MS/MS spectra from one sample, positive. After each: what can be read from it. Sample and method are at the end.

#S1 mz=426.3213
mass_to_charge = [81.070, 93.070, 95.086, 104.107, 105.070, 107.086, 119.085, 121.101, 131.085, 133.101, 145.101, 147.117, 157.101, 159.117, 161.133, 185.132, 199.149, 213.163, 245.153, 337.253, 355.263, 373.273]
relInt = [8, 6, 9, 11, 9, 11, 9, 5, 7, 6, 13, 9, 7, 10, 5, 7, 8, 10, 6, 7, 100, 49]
ion = ["C6H9+", "C7H9+", "C7H11+", "", "C8H9+", "C8H11+", "C9H11+", "C9H13+", "C10H11+", "C10H13+", "C11H13+", "C11H15+", "C12H13+", "C12H15+", "C12H17+", "C14H17+", "C15H19+", "C16H21+", "", "C24H33O+", "C24H35O2+", "C24H37O3+"]
Assignment: The ion is C24H44NO5+. tR 6.5 min.

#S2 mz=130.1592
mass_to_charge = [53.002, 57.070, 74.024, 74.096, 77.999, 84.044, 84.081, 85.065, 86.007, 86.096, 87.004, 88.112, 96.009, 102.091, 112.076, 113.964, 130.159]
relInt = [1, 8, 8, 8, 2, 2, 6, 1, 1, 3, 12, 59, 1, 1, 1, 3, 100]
ion = ["", "C4H9+", "", "C4H12N+", "", "", "", "", "", "C5H12N+", "", "C5H14N+", "", "", "", "", "C8H20N+ (precursor)"]
Assignment: The ion is C8H20N+. tR 6.5 min.

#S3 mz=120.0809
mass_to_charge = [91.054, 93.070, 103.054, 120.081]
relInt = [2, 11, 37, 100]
ion = ["C7H7+", "C7H9+", "C8H7+", "C8H10N+ (precursor)"]
Assignment: The ion is C8H10N+. Possibly formed in the source. tR 6.5 min.

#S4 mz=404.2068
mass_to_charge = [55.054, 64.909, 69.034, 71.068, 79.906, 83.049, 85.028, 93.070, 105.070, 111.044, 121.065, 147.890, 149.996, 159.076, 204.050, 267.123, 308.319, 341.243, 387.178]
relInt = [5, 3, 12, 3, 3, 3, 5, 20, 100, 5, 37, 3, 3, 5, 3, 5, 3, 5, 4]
ion = ["C4H7+", "", "C4H5O+", "", "", "", "C4H5O2+", "C7H9+", "C8H9+", "C6H7O2+", "C8H9O+", "", "", "", "", "C14H19O5+", "", "", ""]
Assignment: Ion C22H30NO6+, likely [M+NH4]+ of C22H26O6; structure open. tR 6.5 min.
Possible structures for C22H26O6 [M+NH4]+ (probability): 0.47 Cc1ccc(C2OC3COC(c4ccc(C)cc4)OC3C(C(O)CO)O2)cc1; 0.09 Cc1ccc(C2OCC(C(O)C(O)C3COC(c4ccc(C)cc4)O3)O2)cc1; 0.04 Cc1ccccc1C1OC2COC(c3ccccc3C)OC2C(C(O)CO)O1; 0.03 Cc1ccc(C2OCC(C3OC(c4ccc(C)cc4)OC3C(O)CO)O2)cc1; 0.37 something else

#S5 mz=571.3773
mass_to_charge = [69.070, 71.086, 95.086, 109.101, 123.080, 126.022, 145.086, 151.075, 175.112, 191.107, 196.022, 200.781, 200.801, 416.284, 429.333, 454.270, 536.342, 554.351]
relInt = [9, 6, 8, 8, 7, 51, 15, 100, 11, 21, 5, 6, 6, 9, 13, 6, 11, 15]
ion = ["C5H9+", "C5H11+", "C7H11+", "C8H13+", "C8H11O+", "C2H8NO3S+", "C7H13O3+", "C9H11O2+", "C12H15O+", "C12H15O2+", "", "", "", "C22H42NO4S+", "C23H45N2O5+", "", "C30H50NO5S+", "C30H52NO6S+"]
Assignment: Ion C30H55N2O6S+, likely [M+NH4]+ of C30H51NO6S; structure open. tR 6.5 min.
Possible structures for C30H51NO6S [M+NH4]+ (probability): 0.20 Cc1c(O)cc2c(c1C)OC(C)(CCCC(C)CCCC(C)CCCC(C)C(=O)NCCS(=O)(=O)O)CC2 (in silico); 0.80 something else

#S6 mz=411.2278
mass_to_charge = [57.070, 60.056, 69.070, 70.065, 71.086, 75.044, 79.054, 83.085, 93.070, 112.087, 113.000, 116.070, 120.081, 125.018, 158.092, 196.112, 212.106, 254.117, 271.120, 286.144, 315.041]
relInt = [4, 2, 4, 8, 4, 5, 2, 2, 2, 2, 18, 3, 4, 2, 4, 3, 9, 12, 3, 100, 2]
ion = ["", "", "", "C4H8N+", "", "C3H7O2+", "", "", "", "", "", "", "", "", "", "", "C14H14NO+", "C16H16NO2+", "", "C17H20NO3+", ""]
Assignment: The ion is C24H31N2O4+. tR 6.5 min.

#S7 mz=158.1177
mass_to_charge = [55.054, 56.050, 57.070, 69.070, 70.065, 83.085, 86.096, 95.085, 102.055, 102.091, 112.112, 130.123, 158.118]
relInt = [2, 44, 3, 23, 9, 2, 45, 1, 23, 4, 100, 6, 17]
ion = ["", "C3H6N+", "", "C5H9+", "C4H8N+", "", "C5H12N+", "", "C4H8NO2+", "C5H12NO+", "C7H14N+", "C7H16NO+", "C8H16NO2+ (precursor)"]
Assignment: Ion C8H16NO2+, likely [M+H]+ of C8H15NO2; structure open. tR 6.5 min.
Possible structures for C8H15NO2 [M+H]+ (probability): 0.13 2-(ethenylamino)-4-methylpentanoic acid, C=CNC(CC(C)C)C(=O)O; 0.04 2-methyl-4-(2-methylpropyl)-1,3-oxazolidin-5-one, CC(C)CC1NC(C)OC1=O; 0.83 something else

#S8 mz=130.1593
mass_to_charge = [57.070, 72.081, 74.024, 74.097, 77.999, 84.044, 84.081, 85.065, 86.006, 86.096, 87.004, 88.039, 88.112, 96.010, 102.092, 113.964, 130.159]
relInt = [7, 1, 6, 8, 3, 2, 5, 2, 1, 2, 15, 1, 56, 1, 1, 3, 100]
ion = ["C4H9+", "", "", "C4H12N+", "", "", "", "", "", "C5H12N+", "", "", "C5H14N+", "", "", "", "C8H20N+ (precursor)"]
Assignment: The ion is C8H20N+. tR 6.4 min.

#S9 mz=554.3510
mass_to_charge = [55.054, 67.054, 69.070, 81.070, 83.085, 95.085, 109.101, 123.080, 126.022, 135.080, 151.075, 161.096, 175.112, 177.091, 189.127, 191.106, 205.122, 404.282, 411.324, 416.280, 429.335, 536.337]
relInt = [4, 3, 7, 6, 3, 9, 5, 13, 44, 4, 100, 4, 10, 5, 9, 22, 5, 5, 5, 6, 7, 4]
ion = ["C4H7+", "", "C5H9+", "C6H9+", "", "C7H11+", "C8H13+", "C8H11O+", "C2H8NO3S+", "", "C9H11O2+", "C11H13O+", "C12H15O+", "C11H13O2+", "C13H17O+", "C12H15O2+", "C13H17O2+", "C21H42NO4S+", "C28H43O2+", "C25H38NO4+", "C28H45O3+", ""]
Assignment: The ion is C30H52NO6S+. tR 6.5 min.

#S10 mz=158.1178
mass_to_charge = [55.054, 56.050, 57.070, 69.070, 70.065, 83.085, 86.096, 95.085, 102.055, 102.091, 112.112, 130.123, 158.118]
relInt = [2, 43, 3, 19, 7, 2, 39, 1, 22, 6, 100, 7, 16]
ion = ["", "C3H6N+", "", "C5H9+", "C4H8N+", "", "C5H12N+", "", "C4H8NO2+", "C5H12NO+", "C7H14N+", "C7H16NO+", "C8H16NO2+ (precursor)"]
Assignment: Ion C8H16NO2+, likely [M+H]+ of C8H15NO2; structure open. tR 6.4 min.
Possible structures for C8H15NO2 [M+H]+ (probability): 0.13 2-(ethenylamino)-4-methylpentanoic acid, C=CNC(CC(C)C)C(=O)O; 0.04 2-methyl-4-(2-methylpropyl)-1,3-oxazolidin-5-one, CC(C)CC1NC(C)OC1=O; 0.83 something else

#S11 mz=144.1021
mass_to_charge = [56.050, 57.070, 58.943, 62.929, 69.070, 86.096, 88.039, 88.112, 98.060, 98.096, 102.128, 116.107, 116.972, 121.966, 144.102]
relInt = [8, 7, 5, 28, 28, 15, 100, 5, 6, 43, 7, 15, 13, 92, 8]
ion = ["C3H6N+", "C4H9+", "", "", "C5H9+", "C5H12N+", "C3H6NO2+", "C5H14N+", "C5H8NO+", "C6H12N+", "", "C6H14NO+", "", "", "C7H14NO2+ (precursor)"]
Assignment: The ion is C7H14NO2+. tR 6.5 min.

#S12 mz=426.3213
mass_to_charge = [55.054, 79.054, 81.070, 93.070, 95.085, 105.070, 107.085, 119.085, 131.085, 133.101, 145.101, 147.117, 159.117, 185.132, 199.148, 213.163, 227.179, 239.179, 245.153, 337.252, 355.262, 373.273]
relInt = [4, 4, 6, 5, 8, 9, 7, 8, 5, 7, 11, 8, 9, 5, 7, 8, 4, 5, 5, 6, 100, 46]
ion = ["C4H7+", "C6H7+", "C6H9+", "C7H9+", "C7H11+", "C8H9+", "C8H11+", "C9H11+", "C10H11+", "C10H13+", "C11H13+", "C11H15+", "C12H15+", "C14H17+", "C15H19+", "C16H21+", "C17H23+", "", "", "C24H33O+", "C24H35O2+", "C24H37O3+"]
Assignment: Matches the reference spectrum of cholic acid. Formula C24H40O5, ion [M+NH4]+, structure CC12C(O)CC3C(C(O)CC4CC(O)CCC43C)C1CCC2C(C)CCC(=O)O. tR 6.4 min.

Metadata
Organism: Mus musculus
Instrument: Q Exactive
Dataset: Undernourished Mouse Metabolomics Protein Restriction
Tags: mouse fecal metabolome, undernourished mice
